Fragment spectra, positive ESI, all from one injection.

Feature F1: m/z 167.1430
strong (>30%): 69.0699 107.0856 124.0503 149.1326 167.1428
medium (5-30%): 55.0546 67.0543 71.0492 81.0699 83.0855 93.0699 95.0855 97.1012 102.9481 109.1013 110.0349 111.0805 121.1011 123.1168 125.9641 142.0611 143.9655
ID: Fragments: 149.1326 C11H17+, 121.1011 C9H13+, 107.0856 C8H11+, 93.0699 C7H9+, 83.0855 C6H11+, 69.0699 C5H9+. Ion formula C11H19O+; adduct and structure open. Confidence 1.00. Observed at 800 s.

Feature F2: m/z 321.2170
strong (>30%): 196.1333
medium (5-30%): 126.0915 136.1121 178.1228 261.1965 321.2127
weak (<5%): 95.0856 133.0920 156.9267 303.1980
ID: Main product ions: 261.1965 C16H25N2O+, 196.1333 C11H18NO2+, 136.1121 C9H14N+. Tentative composition C18H29N2O3+. Confidence 0.81. Observed at 791 s.

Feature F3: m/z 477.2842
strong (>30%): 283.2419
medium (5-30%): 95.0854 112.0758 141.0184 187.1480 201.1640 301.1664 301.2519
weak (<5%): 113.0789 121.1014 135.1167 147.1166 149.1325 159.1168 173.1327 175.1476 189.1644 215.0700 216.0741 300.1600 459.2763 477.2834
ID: Main product ions: 301.2519 C21H33O+, 283.2419 C21H31+. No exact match. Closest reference: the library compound, CC(C(=O)Oc1coc(CO)cc1=O)C1CCC2C3CCC4CC(O)CCC4(C)C3CC(O)C12C ([M+H]+ 489.2847), shifted by -12.0000 (-C). Likely C27H40O7, observed as [M+H]+. Treat the relationship as a lead only. Observed at 794 s.

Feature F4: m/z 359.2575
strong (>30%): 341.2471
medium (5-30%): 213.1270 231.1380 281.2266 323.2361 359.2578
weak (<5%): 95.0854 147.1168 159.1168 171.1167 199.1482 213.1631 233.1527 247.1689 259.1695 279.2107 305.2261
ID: Main product ions: 341.2471 C23H33O2+, 323.2361 C23H31O+. Ion formula C23H35O3+; adduct and structure open. Likely class: Steroids and steroid derivatives. Confidence 1.00. Observed at 806 s.

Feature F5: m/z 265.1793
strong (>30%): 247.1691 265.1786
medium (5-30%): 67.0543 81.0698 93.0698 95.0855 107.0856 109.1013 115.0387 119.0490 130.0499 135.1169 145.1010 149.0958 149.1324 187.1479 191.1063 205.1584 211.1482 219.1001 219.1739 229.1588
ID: Peaks explained: 247.1691 C16H23O2+, 229.1588 C16H21O+, 219.1739 C15H23O+, 205.1584 C14H21O+, 135.1169 C10H15+, 93.0698 C7H9+. Ion formula C16H25O3+; adduct and structure open. Confidence 1.00. Observed at 806 s.

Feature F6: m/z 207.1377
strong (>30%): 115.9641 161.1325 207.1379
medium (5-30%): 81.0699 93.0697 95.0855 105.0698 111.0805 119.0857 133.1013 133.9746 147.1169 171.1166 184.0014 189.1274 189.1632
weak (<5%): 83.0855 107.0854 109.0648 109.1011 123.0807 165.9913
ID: Fragments: 189.1274 C13H17O+, 161.1325 C12H17+, 147.1169 C11H15+, 119.0857 C9H11+. Ion formula C13H19O2+; adduct and structure open. Confidence 0.99. Observed at 806 s.

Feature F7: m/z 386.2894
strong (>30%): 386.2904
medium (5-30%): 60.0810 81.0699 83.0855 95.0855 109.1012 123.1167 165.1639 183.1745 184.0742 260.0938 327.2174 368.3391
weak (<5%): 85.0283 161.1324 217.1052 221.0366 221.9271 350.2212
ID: Fragments: 183.1745 C12H23O+, 165.1639 C12H21+, 109.1012 C8H13+, 95.0855 C7H11+, 83.0855 C6H11+, 60.0810 C3H10N+. Ion formula C21H40NO5+; adduct and structure open. Confidence 0.94. Observed at 809 s.
Possible structures for C21H36O5 [M+NH4]+ (probability): Carboprost, CCCCCC(C)(O)C=CC1C(O)CC(O)C1CC=CCCCC(=O)O (0.13); other (0.87)

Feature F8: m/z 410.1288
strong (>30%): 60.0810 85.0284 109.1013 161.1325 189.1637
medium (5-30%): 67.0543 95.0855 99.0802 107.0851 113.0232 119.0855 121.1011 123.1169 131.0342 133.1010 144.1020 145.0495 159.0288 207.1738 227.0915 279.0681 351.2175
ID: Tentative composition C15H24NO12+. Confidence 0.57. Observed at 808 s.

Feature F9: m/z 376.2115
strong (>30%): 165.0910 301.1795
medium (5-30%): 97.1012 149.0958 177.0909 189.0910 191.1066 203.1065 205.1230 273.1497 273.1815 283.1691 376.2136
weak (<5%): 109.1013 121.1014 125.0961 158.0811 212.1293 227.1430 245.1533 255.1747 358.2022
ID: Peaks explained: 301.1795 C19H25O3+, 283.1691 C19H23O2+, 203.1065 C13H15O2+, 177.0909 C11H13O2+, 165.0910 C10H13O2+, 149.0958 C10H13O+. Ion formula C21H30NO5+; adduct and structure open. Confidence 0.96. Observed at 796 s.

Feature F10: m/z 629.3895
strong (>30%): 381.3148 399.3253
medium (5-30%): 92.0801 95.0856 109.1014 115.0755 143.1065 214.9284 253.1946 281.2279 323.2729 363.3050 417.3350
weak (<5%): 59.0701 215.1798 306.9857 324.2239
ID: Peaks explained: 417.3350 C27H45O3+, 399.3253 C27H43O2+, 253.1946 C19H25+. Ion C33H57O11+, likely [M+H]+ of C33H56O11; structure open. Likely class: Steroids and steroid derivatives. Confidence 0.92. Observed at 791 s.

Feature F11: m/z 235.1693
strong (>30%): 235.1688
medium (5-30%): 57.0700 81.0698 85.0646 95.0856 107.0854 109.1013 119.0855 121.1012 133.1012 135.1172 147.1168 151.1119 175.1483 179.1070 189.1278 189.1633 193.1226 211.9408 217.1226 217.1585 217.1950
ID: Fragments: 217.1585 C15H21O+, 189.1633 C14H21+, 189.1278 C13H17O+, 175.1483 C13H19+, 151.1119 C10H15O+, 119.0855 C9H11+. Ion formula C15H23O2+; adduct and structure open. Confidence 1.00. Observed at 803 s.
Possible structures for C15H22O2 [M+H]+ (probability): Valerenic acid, CC(=CC1CCC(C)C2CCC(C)=C12)C(=O)O (0.23); other (0.77)

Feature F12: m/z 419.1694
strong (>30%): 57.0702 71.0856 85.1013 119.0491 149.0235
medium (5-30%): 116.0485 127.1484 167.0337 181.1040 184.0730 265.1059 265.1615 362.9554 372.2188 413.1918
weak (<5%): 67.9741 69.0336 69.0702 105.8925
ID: Ion C22H27O8+, likely [M+H]+ of C22H26O8; structure open. This ion alone may not settle the call. Confidence 0.72. Observed at 794 s.

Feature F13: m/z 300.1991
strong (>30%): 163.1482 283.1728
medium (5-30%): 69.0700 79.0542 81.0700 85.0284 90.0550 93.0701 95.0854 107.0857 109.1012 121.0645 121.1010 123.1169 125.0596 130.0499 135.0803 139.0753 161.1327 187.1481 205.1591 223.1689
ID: Fragment formulas: 283.1728 C16H27O2S+, 163.1482 C12H19+, 93.0701 C7H9+, 81.0700 C6H9+. Ion formula C16H30NO2S+; adduct and structure open. Confidence 0.93. Observed at 798 s.

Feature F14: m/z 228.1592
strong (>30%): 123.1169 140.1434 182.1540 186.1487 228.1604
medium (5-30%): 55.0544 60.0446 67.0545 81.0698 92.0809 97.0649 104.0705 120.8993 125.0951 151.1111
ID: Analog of 1-acetamido-4-methylcyclohexane-1-carboxylic acid (CC(=O)NC1(C(=O)O)CCC(C)CC1); mass difference +28.0313, +C2H4. Likely C12H21NO3, observed as [M+H]+. Treat the relationship as a lead only. Observed at 798 s.

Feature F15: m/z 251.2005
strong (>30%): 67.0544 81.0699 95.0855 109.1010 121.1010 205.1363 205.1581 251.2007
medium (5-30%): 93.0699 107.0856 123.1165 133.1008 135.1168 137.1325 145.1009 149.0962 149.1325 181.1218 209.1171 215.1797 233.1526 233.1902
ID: Main product ions: 205.1581 C14H21O+, 109.1010 C8H13+, 95.0855 C7H11+, 81.0699 C6H9+. Ion formula C16H27O2+; adduct and structure open. Confidence 1.00. Observed at 808 s.

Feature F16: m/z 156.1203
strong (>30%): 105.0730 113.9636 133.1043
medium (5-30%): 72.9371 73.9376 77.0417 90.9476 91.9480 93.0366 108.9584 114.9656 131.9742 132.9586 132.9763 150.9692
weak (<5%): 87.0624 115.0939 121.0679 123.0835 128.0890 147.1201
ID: Not annotated. Observed at 802 s.

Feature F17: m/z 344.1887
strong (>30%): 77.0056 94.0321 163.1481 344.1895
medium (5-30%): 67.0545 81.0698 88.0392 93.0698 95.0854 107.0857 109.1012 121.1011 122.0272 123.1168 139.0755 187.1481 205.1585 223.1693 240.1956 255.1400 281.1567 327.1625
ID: Peaks explained: 223.1693 C14H23O2+, 163.1481 C12H19+, 94.0321 C2H8NOS+, 88.0392 C3H6NO2+, 81.0698 C6H9+, 77.0056 C2H5OS+. Ion formula C17H30NO4S+; adduct and structure open. Confidence 0.97. Observed at 798 s.

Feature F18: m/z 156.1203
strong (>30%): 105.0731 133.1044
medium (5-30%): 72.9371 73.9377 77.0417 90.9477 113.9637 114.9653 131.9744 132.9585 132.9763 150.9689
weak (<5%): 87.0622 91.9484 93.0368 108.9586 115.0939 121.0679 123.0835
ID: No confident match or formula. Observed at 809 s.

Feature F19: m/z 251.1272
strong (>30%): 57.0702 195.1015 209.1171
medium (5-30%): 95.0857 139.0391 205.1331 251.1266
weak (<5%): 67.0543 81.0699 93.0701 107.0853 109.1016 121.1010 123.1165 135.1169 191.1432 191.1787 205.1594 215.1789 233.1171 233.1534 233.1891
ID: Fragments: 209.1171 C12H17O3+, 195.1015 C11H15O3+. Ion C14H19O4+, likely [M+H]+ of C14H18O4; structure open. Confidence 0.91. Observed at 802 s.

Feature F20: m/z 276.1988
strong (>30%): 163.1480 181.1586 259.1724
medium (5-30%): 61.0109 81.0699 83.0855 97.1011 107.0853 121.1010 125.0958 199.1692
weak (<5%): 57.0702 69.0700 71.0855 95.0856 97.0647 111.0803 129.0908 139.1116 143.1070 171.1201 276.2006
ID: Fragment formulas: 259.1724 C14H27O2S+, 199.1692 C12H23O2+, 181.1586 C12H21O+, 163.1480 C12H19+, 83.0855 C6H11+, 61.0109 C2H5S+. Formula C14H29NO2S ([M+H]+), rings plus double bonds: 1. No structure assigned. Observed at 797 s.

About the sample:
Sample origin: Homo sapiens
Treatment: nonsmokers
Method: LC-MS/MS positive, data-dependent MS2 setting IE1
Material: urine
Project: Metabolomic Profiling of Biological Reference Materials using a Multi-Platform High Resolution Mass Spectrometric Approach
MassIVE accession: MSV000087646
